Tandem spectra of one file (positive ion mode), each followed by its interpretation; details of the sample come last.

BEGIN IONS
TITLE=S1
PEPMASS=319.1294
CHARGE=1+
91.8896 6
97.0650 7 C6H9O+
109.1014 6 C8H13+
126.0545 6 C6H8NO2+
164.9309 6
184.8896 14
210.0905 6
227.1178 10 C14H15N2O+
228.1024 8 C14H14NO2+
231.1302 6
241.0973 27 C14H13N2O2+
255.1130 100 C15H15N2O2+
256.0970 56 C15H14NO3+
257.1007 8
283.1081 54 C16H15N2O3+
301.1188 53 C16H17N2O4+
302.1029 56 C16H16NO5+
302.1196 10
303.1063 8
310.0478 6
END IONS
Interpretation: C16H19N2O5+; most likely C16H18N2O5 as [M+H]+. No structure assigned. Eluted at 179 s.
Structure candidates for C16H18N2O5 [M+H]+, most likely first: C=CC1=C(C)C(=O)NC1=CC1(O)NC(=O)C(CCC(=O)O)=C1C, p=0.16; C=CC1=C(C)C(=O)NC1(O)C=C1NC(=O)C(CCC(=O)O)=C1C, p=0.15; C=CC1=C(C)C(O)(C=C2NC(=O)C(CCC(=O)O)=C2C)NC1=O, p=0.12; C=CC1=C(C)C(=CC2(O)NC(=O)C(CCC(=O)O)=C2C)NC1=O, p=0.12; something else, p=0.45

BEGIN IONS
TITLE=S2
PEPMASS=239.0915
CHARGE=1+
147.0807 3
165.0548 5 C9H9O3+
175.0757 3
177.0914 2
179.0705 97 C10H11O3+
180.0738 11
193.0864 100 C11H13O3+
194.0897 13
221.0809 12 C12H13O4+
239.0914 29 C12H15O5+ precursor
END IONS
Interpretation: C12H15O5+; most likely C12H14O5 as [M+H]+. No structure assigned. Eluted at 169 s.
Structure candidates for C12H14O5 [M+H]+, most likely first: 3-carboxy-4-methyl-5-propylene-2-furanpropanoic acid, CC=Cc1oc(CCC(=O)O)c(C(=O)O)c1C, p=0.40; 3,4-dimethyl-5-carboxyethyl-2-furanacrylic acid, Cc1c(C=CC(=O)O)oc(CCC(=O)O)c1C, p=0.05; something else, p=0.55

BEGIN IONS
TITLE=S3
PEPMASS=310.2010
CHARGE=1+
60.0812 10 C3H10N+
70.0782 6
84.0448 6 C4H6NO+
85.0285 100 C4H5O2+
86.0319 7
87.0922 5
88.0393 8 C3H6NO2+
89.0420 10
89.9075 6
91.8887 5
93.0700 5 C7H9+
103.0820 5
111.0444 6 C6H7O2+
121.1012 9 C9H13+
122.0273 32
123.0420 11
130.0502 18 C5H8NO3+
134.0098 11
149.0965 16 C10H13O+
164.0374 18
167.1071 30 C10H15O2+
175.9293 5
186.9542 6
187.2358 6
192.2296 6
195.0998 8
237.1102 6
243.0335 11
250.1787 10
251.1278 26 C14H19O4+
278.1754 15 C16H24NO3+
310.2014 76 C17H28NO4+ precursor
END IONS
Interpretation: Lipid: CAR 10:3 (C17H27NO4, [M+H]+). Double-bond position and branching are not determined. Eluted at 195 s.

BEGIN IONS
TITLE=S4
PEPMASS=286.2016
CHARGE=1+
60.0812 10 C3H10N+
85.0285 100 C4H5O2+
86.0318 4
97.1012 5 C7H13+
125.0964 2
144.1021 2
227.1278 10 C12H19O4+
286.2013 34 C15H28NO4+ precursor
END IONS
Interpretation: Ion formula C15H28NO4+; adduct and structure open. Class: Fatty Acyls. Eluted at 186 s.

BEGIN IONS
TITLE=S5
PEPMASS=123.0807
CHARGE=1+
56.9653 25
61.0078 3
70.0130 38
79.0181 100 C5H3O+
81.0145 2
83.0605 3
84.0446 3
88.0233 24
96.0444 3
100.0245 6
123.0807 32 C8H11O+ precursor
END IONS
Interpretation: C8H11O+; most likely C8H10O as [M+H]+. No structure assigned. Eluted at 187 s.

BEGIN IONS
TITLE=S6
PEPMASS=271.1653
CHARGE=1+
55.0547 9 C4H7+
69.0338 2
69.0702 2
81.0700 2
83.0605 10 C4H7N2+
83.0857 6 C6H11+
84.0445 30 C4H6NO+
97.1013 13 C7H13+
101.0711 16 C4H9N2O+
107.0857 2
125.0964 27 C8H13O+
126.0997 3
129.0661 29 C5H9N2O2+
130.0502 100 C5H8NO3+
131.0537 6
142.1229 12 C8H16NO+
147.0767 38 C5H11N2O3+
254.1389 4
271.1650 8 C13H23N2O4+ precursor
END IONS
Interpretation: C13H23N2O4+; most likely C13H22N2O4 as [M+H]+. No structure assigned. Class: Carboxylic acids and derivatives. Eluted at 181 s.

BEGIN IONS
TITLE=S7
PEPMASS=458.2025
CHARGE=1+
51.9935 3
59.0443 3
66.9557 4
68.9344 3
73.0286 5 C3H5O2+
89.0599 7 C4H9O2+
91.8893 8
117.9853 4
119.8420 4
141.0188 12 C6H5O4+
151.0755 100 C9H11O2+
152.0790 10
175.0760 6 C11H11O2+
177.0188 5 C9H5O4+
247.1330 36 C15H19O3+
248.1363 6
265.1438 22 C15H21O4+
362.1305 5
438.1104 5
END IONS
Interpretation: C21H32NO10+; most likely C21H28O10 as [M+NH4]+. No structure assigned. Eluted at 193 s.
Structure candidates for C21H28O10 [M+NH4]+, most likely first: gamma-CEHC glucuronide, Cc1c(OC2OC(C(=O)O)C(O)C(O)C2O)cc2c(c1C)OC(C)(CCC(=O)O)CC2, p=0.45; something else, p=0.55

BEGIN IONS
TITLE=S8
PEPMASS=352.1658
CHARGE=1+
58.0658 3
65.8811 2
73.9664 3
90.9766 6
120.0810 100 C8H10N+ phenylalanine immonium
121.0844 8
146.0601 4 C9H8NO+
175.0870 7 C10H11N2O+
188.0711 59 C11H10NO2+ from *C(Cc1c[nH]c2ccccc12)C(=O)O
189.0745 8
193.8947 3
205.0975 30 C11H13N2O2+ from *NC(Cc1c[nH]c2ccccc12)C(=O)O
268.9661 3
334.8004 3
337.7759 3
352.1661 6 C20H22N3O3+ precursor
END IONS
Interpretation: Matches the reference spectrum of H-phe-trp-oh. Formula C20H21N3O3, ion [M+H]+, structure c1ccccc1CC(N)C(=O)NC(Cc1c[nH]c2ccccc12)C(=O)O. Eluted at 171 s.

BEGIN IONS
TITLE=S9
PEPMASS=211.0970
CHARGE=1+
105.0337 60 C7H5O+
106.0370 6
149.0599 100 C9H9O2+
150.0633 11
END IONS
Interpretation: C11H15O4+; most likely C11H14O4 as [M+H]+. No structure assigned. Class: Benzene and substituted derivatives. Eluted at 189 s.
Structure candidates for C11H14O4 [M+H]+, most likely first: 2-(2-Hydroxyethoxy)ethyl benzoate, O=C(OCCOCCO)c1ccccc1, p=0.60; something else, p=0.40

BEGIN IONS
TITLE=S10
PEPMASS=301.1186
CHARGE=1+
74.0967 16
80.9911 6
101.0597 7 C5H9O2+
112.0996 24
113.0599 7 C6H9O2+
148.9719 5
164.9207 20
209.1176 7
209.1898 6
210.0926 7 C14H12NO+
225.1804 6
227.0822 8 C13H11N2O2+
227.1180 19 C14H15N2O+
240.0897 8
241.0974 10 C14H13N2O2+
243.0335 14
255.1130 100 C15H15N2O2+
256.0969 41 C15H14NO3+
256.1159 16
283.1078 23 C16H15N2O3+
301.1172 9 C16H17N2O4+ precursor
END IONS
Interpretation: Ion formula C16H17N2O4+; adduct and structure open. Eluted at 180 s.

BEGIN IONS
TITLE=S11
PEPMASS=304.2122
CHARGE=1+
51.9938 5
56.9226 5
57.0339 5 C3H5O+
60.0813 7 C3H10N+
74.0969 6 C4H12N+
85.0285 100 C4H5O2+
90.9768 8
133.1018 6 C10H13+
163.0757 9 C10H11O2+
164.9206 9
169.0861 9
208.8837 14
213.2625 6
223.1157 9
226.8938 9
240.1416 9
245.2515 7
280.8674 6
294.0519 6
304.2119 43 C15H30NO5+ precursor
END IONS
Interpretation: Fragments are those of a acylcarnitine. Mass fits CAR 8:0;O, C15H29NO5, as [M+H]+. Only the carbons, unsaturation and extra oxygens of the chain are known. Eluted at 191 s.

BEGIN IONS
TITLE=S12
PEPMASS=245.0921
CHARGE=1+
107.0859 2
109.0650 17 C7H9O+
123.0806 8
123.1175 2
124.0873 23
128.9510 3
135.0809 4
147.1171 3
165.1273 2
169.0860 25
170.0602 100 C11H8NO+
171.0638 13
176.9723 4
183.1013 3
183.1382 3
193.1231 11
211.1335 7
229.1435 2
END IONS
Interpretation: C13H13N2O3+; most likely C13H12N2O3 as [M+H]+. No structure assigned. Class: Carboxylic acids and derivatives. Eluted at 181 s.
Structure candidates for C13H12N2O3 [M+H]+, most likely first: Indolyl-3-acryloylglycine, O=C(O)CNC(=O)C=Cc1c[nH]c2ccccc12, p=0.18; 2-[3-(1H-indol-2-yl)prop-2-enoylamino]acetic acid, O=C(O)CNC(=O)C=Cc1cc2ccccc2[nH]1, p=0.17; something else, p=0.65

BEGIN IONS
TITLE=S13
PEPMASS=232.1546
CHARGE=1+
55.0548 7 C4H7+
55.9349 5
59.0496 7 C3H7O+
60.0597 4
79.0545 4 C6H7+
86.9656 4
88.0216 4
93.0513 4
95.0856 13 C7H11+
97.0649 100 C6H9O+
97.9061 4
98.0682 10
99.0442 30 C5H7O2+
100.0476 5
101.0598 10 C5H9O2+
109.1016 6 C8H13+
111.0805 5 C7H11O+
123.0810 20 C8H11O+
130.0505 6
137.0966 8 C9H13O+
154.0947 4
155.1067 4 C9H15O2+
157.0861 7 C8H13O3+
164.9209 14
164.9302 12
196.0119 4
224.7996 5
END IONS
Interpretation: C11H22NO4+; most likely C11H18O4 as [M+NH4]+. No structure assigned. Eluted at 191 s.

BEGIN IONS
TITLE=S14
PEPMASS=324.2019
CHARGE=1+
57.0341 5 C3H5O+
59.0497 47 C3H7O+
97.0262 6
113.0599 100 C6H9O2+
114.0636 8
117.0913 21 C6H13O2+
130.9405 7
245.8077 7
252.1031 7
305.7106 7
309.2287 11
END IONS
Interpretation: C14H30NO7+; most likely C14H26O7 as [M+NH4]+. No structure assigned. Eluted at 181 s.

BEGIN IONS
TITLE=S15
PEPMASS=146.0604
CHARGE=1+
71.0495 3
72.0447 3
72.0811 2
81.0337 6 C5H5O+
82.0653 2
83.0493 3
84.0445 5
84.0809 5
85.0286 2
91.0543 4
99.0441 13
100.0476 2
100.0758 3
100.1121 19
101.1156 2
110.0602 4
111.0442 3
118.0653 100 C8H8N+
118.9676 3
119.0687 10
122.0194 2
124.0152 4
127.0391 2
128.0709 6
129.0549 4
130.0502 4
146.0603 38 C9H8NO+ precursor
END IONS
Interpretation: Ion formula C9H8NO+; adduct and structure open. Eluted at 172 s.

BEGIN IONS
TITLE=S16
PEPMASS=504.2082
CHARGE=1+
151.0758 2
153.0547 4
185.0814 3
197.0814 100 C10H13O4+
198.0848 11
261.1123 4
293.1384 29 C16H21O5+
294.1412 5
END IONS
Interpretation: C22H34NO12+; most likely C22H30O12 as [M+NH4]+. No structure assigned. Eluted at 183 s.

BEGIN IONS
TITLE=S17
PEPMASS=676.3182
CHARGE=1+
62.9668 6
117.0699 8 C9H9+
127.0348 7
127.0391 8 C6H7O3+
141.0186 12 C6H5O4+
174.8886 8
199.1486 10 C15H19+
203.1371 7
227.1432 12 C16H19O+
236.7885 8
239.1795 15 C18H23+
257.1905 57 C18H25O+
260.0786 7
285.1852 35 C19H25O2+
303.1956 100 C19H27O3+
304.1994 23
321.2063 38 C19H29O4+
352.8998 7
409.8520 8
630.4979 8
END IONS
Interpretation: C31H50NO15+; most likely C31H46O15 as [M+NH4]+. No structure assigned. Eluted at 195 s.

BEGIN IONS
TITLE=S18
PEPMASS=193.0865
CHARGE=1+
55.0183 7 C3H3O+
58.0656 5
69.0338 5 C4H5O+
72.0810 3
79.0544 4 C6H7+
91.0543 5 C7H7+
93.0699 6 C7H9+
105.0701 4 C8H9+
109.0653 2 C7H9O+
119.0858 8 C9H11+
121.1017 2 C9H13+
128.0195 6
129.0700 2 C10H9+
130.0172 3
133.0653 4 C9H9O+
135.0444 14 C8H7O2+
138.0665 9
141.9708 2
147.0443 5 C9H7O2+
147.0808 12 C10H11O+
149.0598 5 C9H9O2+
149.0963 6 C10H13O+
151.0391 6 C8H7O3+
165.0548 23 C9H9O3+
170.9733 4
175.0757 7 C11H11O2+
176.9723 3
177.0910 2
178.0628 3 C10H10O3+•
187.0884 2
193.0866 100 C11H13O3+ precursor
END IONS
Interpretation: Ion formula C11H13O3+; adduct and structure open. May be an in-source fragment. Eluted at 170 s.

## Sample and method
Organism: Homo sapiens
Mass spectrometer: Q Exactive
Study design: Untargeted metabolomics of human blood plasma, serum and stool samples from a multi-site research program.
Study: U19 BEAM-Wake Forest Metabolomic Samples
